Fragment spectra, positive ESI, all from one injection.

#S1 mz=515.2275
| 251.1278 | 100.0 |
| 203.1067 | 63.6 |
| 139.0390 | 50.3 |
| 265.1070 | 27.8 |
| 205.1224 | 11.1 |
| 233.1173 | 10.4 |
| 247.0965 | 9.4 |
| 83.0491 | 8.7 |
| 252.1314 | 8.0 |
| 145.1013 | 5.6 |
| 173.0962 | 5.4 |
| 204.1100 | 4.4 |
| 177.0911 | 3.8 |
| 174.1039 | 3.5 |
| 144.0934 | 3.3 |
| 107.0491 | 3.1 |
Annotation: The ion is C28H35O9+. (p = 0.93). Eluted at 4.3 min.
Peak formulas, by exact mass: 83.0491 = C5H7O+; 139.0390 = C7H7O3+; 145.1013 = C11H13+; 173.0962 = C12H13O+; 203.1067 = C13H15O2+; 205.1224 = C13H17O2+; 233.1173 = C14H17O3+; 247.0965 = C14H15O4+; 251.1278 = C14H19O4+; 265.1070 = C14H17O5+

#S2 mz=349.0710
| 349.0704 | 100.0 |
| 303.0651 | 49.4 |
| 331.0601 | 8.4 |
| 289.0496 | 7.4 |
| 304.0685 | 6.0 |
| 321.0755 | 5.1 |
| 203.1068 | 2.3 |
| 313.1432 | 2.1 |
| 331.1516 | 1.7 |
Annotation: Ion C20H13O6+, likely [M+H]+ of C20H12O6; structure open. (p = 0.85). Eluted at 4.3 min.
Candidates for C20H12O6 [M+H]+, with the chance of each: 18% O=c1ccc2c3c4c(c(O)cc3c3ccc(O)c1c3-2)C(O)C1OC1C=4O; 4% Daldinone B, O=C1C(O)c2c(O)cc3c(c2C2OC12)-c1ccc(O)c2c(O)ccc-3c12; 4% Altertoxin III, O=C1c2c(O)ccc3c2C(c2ccc(O)c4c2C3C2OC2C4=O)C2OC12; 4% O=C1c2c(O)ccc3c2C(C2OC12)C1c2c-3ccc(O)c2C(=O)C2OC21 (in silico); 70% other
Peak formulas, by exact mass: 303.0651 = C19H11O4+ (loss of CH2O2); 321.0755 = C19H13O5+ (loss of CO); 331.0601 = C20H11O5+ (loss of H2O); 349.0704 = C20H13O6+ precursor

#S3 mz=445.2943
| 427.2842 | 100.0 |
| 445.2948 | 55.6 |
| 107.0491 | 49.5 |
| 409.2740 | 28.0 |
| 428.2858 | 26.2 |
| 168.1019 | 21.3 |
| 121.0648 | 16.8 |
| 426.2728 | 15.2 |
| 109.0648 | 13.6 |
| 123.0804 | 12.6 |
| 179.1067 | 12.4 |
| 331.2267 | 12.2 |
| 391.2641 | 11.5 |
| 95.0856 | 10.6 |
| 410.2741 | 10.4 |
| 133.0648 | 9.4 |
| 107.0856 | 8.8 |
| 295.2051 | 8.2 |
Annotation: The ion is C27H41O5+. (p = 0.99). Eluted at 4.3 min.
Peak formulas, by exact mass: 95.0856 = C7H11+; 107.0491 = C7H7O+; 107.0856 = C8H11+; 109.0648 = C7H9O+; 121.0648 = C8H9O+; 123.0804 = C8H11O+; 133.0648 = C9H9O+; 179.1067 = C11H15O2+; 295.2051 = C21H27O+ (loss of C6H14O4); 331.2267 = C21H31O3+ (loss of C6H10O2); 391.2641 = C27H35O2+ (loss of 3 H2O); 409.2740 = C27H37O3+ (loss of 2 H2O); 427.2842 = C27H39O4+ (loss of H2O); 445.2948 = C27H41O5+ precursor

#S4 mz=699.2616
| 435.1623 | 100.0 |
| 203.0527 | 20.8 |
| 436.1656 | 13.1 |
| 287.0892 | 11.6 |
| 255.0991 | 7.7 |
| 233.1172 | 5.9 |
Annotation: No annotation. Eluted at 4.3 min.

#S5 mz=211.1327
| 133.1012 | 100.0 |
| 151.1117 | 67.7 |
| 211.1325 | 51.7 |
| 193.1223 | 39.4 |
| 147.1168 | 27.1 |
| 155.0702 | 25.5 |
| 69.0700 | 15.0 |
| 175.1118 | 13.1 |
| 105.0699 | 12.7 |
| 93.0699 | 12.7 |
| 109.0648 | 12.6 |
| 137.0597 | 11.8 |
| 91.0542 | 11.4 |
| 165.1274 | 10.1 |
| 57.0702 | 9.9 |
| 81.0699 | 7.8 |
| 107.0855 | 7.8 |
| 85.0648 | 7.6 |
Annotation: [M+H]+, C12H18O3, CCC=CCC1C(=O)CCC1CC(=O)O, Jasmonic acid [level 2]. Class: Fatty Acyls. Eluted at 4.3 min.
Peak formulas, by exact mass: 57.0702 = C4H9+ (loss of C8H10O3); 69.0700 = C5H9+ (loss of C7H10O3); 81.0699 = C6H9+ (loss of C6H10O3); 85.0648 = C5H9O+ (loss of C7H10O2); 91.0542 = C7H7+ (loss of C5H12O3); 93.0699 = C7H9+ (loss of C5H10O3); 105.0699 = C8H9+ (loss of C4H10O3); 107.0855 = C8H11+ (loss of C4H8O3); 109.0648 = C7H9O+ (loss of C5H10O2); 137.0597 = C8H9O2+ (loss of C4H10O); 151.1117 = C10H15O+ (loss of C2H4O2); 155.0702 = C8H11O3+ (loss of C4H8); 165.1274 = C11H17O+ (loss of CH2O2); 175.1118 = C12H15O+ (loss of 2 H2O); 193.1223 = C12H17O2+ (loss of H2O); 211.1325 = C12H19O3+ precursor

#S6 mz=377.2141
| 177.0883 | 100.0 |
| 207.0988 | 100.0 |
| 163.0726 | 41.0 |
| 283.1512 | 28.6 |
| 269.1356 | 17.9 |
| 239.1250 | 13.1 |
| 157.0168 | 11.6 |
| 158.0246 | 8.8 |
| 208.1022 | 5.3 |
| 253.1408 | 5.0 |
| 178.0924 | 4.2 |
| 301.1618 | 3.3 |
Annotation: [M+H]+ of C14H28N6O6; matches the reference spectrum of COCN(CO)c1nc(N(COC)COC)nc(N(COC)COC)n1. Eluted at 4.3 min.
Peak formulas, by exact mass: 163.0726 = C6H7N6+; 177.0883 = C7H9N6+; 207.0988 = C8H11N6O+ (loss of C6H18O5); 283.1512 = C11H19N6O3+ (loss of C3H10O3); 301.1618 = C11H21N6O4+ (loss of C3H8O2)

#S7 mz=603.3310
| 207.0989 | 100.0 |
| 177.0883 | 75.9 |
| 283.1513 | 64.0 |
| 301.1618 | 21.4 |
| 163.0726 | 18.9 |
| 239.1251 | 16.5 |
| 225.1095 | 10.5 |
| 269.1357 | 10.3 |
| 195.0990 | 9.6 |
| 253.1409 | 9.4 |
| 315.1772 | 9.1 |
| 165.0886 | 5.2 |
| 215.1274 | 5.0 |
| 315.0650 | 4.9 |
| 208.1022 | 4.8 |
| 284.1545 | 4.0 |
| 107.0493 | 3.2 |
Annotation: No confident match or formula. Eluted at 4.3 min.

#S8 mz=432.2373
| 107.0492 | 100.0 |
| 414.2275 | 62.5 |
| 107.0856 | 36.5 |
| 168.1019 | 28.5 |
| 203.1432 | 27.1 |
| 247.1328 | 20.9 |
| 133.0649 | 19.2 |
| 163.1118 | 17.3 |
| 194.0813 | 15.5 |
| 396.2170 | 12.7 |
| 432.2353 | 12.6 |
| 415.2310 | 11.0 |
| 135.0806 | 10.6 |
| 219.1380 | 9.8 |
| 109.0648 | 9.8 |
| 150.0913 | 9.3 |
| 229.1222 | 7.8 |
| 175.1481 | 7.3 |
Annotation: Ion C24H34NO6+, likely [M+H]+ of C24H33NO6; structure open. (p = 0.82). Eluted at 4.4 min.
Peak formulas, by exact mass: 107.0492 = C7H7O+; 107.0856 = C8H11+; 109.0648 = C7H9O+; 133.0649 = C9H9O+; 135.0806 = C9H11O+; 150.0913 = C9H12NO+; 163.1118 = C11H15O+; 168.1019 = C9H14NO2+; 175.1481 = C13H19+; 194.0813 = C10H12NO3+; 203.1432 = C14H19O+; 219.1380 = C14H19O2+; 229.1222 = C15H17O2+; 247.1328 = C15H19O3+ (loss of C9H15NO3); 396.2170 = C24H30NO4+ (loss of 2 H2O); 414.2275 = C24H32NO5+ (loss of H2O); 432.2353 = C24H34NO6+ precursor

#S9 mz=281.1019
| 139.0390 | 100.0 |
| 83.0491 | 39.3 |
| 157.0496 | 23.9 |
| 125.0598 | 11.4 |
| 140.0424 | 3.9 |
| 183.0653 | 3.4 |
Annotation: Ion C14H17O6+, likely [M+H]+ of C14H16O6; structure open. (p = 0.86). Eluted at 4.4 min.
Peak formulas, by exact mass: 83.0491 = C5H7O+ (loss of C9H10O5); 125.0598 = C7H9O2+ (loss of C7H8O4); 139.0390 = C7H7O3+ (loss of C7H10O3); 157.0496 = C7H9O4+ (loss of C7H8O2)

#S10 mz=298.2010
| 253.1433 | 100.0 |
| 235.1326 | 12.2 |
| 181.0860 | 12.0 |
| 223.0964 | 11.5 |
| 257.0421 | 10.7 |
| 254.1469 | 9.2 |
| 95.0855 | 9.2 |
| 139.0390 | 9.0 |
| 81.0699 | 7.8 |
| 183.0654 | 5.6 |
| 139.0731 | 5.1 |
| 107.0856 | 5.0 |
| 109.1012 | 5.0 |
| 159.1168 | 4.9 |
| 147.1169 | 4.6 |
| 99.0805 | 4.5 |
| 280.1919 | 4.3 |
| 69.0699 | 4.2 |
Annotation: Ion C16H28NO4+, likely [M+NH4]+ of C16H24O4; structure open. (p = 0.93). Eluted at 4.4 min.
Peak formulas, by exact mass: 69.0699 = C5H9+; 81.0699 = C6H9+; 95.0855 = C7H11+; 99.0805 = C6H11O+ (loss of C10H17NO3); 107.0856 = C8H11+ (loss of C8H17NO4); 109.1012 = C8H13+ (loss of C8H15NO4); 139.0390 = C7H7O3+ (loss of C9H21NO); 159.1168 = C12H15+ (loss of C4H13NO4); 181.0860 = C10H13O3+ (loss of C6H15NO); 183.0654 = C9H11O4+ (loss of C7H17N); 235.1326 = C14H19O3+ (loss of C2H9NO); 253.1433 = C14H21O4+ (loss of C2H7N)

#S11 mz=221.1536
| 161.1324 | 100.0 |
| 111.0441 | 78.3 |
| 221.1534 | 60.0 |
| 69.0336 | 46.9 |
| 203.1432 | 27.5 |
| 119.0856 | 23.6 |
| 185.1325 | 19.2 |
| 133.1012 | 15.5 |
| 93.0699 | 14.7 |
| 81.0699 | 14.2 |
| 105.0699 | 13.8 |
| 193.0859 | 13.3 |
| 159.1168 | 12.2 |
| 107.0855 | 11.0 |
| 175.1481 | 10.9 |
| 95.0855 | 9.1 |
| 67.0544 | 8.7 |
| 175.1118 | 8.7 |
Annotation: The ion is C14H21O2+. (p = 1.00). Eluted at 4.4 min.
Peak formulas, by exact mass: 67.0544 = C5H7+ (loss of C9H14O2); 69.0336 = C4H5O+ (loss of C10H16O); 81.0699 = C6H9+ (loss of C8H12O2); 93.0699 = C7H9+ (loss of C7H12O2); 95.0855 = C7H11+ (loss of C7H10O2); 105.0699 = C8H9+ (loss of C6H12O2); 107.0855 = C8H11+ (loss of C6H10O2); 111.0441 = C6H7O2+ (loss of C8H14); 119.0856 = C9H11+ (loss of C5H10O2); 159.1168 = C12H15+ (loss of C2H6O2); 161.1324 = C12H17+ (loss of C2H4O2); 175.1118 = C12H15O+ (loss of C2H6O); 175.1481 = C13H19+ (loss of CH2O2); 185.1325 = C14H17+ (loss of 2 H2O); 203.1432 = C14H19O+ (loss of H2O); 221.1534 = C14H21O2+ precursor

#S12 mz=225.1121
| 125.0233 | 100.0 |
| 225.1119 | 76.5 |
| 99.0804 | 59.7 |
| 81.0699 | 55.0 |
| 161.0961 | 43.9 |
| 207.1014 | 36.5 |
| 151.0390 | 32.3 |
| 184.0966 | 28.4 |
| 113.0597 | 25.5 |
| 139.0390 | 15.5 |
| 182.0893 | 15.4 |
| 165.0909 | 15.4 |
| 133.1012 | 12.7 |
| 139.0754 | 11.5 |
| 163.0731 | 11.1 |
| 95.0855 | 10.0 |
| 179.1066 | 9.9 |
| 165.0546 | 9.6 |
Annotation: The ion is C12H17O4+. (p = 1.00). Eluted at 4.4 min.
Peak formulas, by exact mass: 81.0699 = C6H9+ (loss of C6H8O4); 95.0855 = C7H11+ (loss of C5H6O4); 99.0804 = C6H11O+ (loss of C6H6O3); 113.0597 = C6H9O2+ (loss of C6H8O2); 125.0233 = C6H5O3+ (loss of C6H12O); 139.0390 = C7H7O3+ (loss of C5H10O); 139.0754 = C8H11O2+ (loss of C4H6O2); 151.0390 = C8H7O3+ (loss of C4H10O); 161.0961 = C11H13O+ (loss of CH2O2 + H2O); 165.0546 = C9H9O3+ (loss of C3H8O); 165.0909 = C10H13O2+ (loss of C2H4O2); 179.1066 = C11H15O2+ (loss of CH2O2); 207.1014 = C12H15O3+ (loss of H2O); 225.1119 = C12H17O4+ precursor

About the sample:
Organism or sample type: Alternaria
Mass spectrometer: Q Exactive
Study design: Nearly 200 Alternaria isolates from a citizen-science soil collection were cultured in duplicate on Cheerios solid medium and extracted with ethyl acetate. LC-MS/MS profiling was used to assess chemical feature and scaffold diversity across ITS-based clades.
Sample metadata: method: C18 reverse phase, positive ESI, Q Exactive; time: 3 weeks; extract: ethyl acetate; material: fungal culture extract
Project: Chemical and Genetic Fungal Diversity
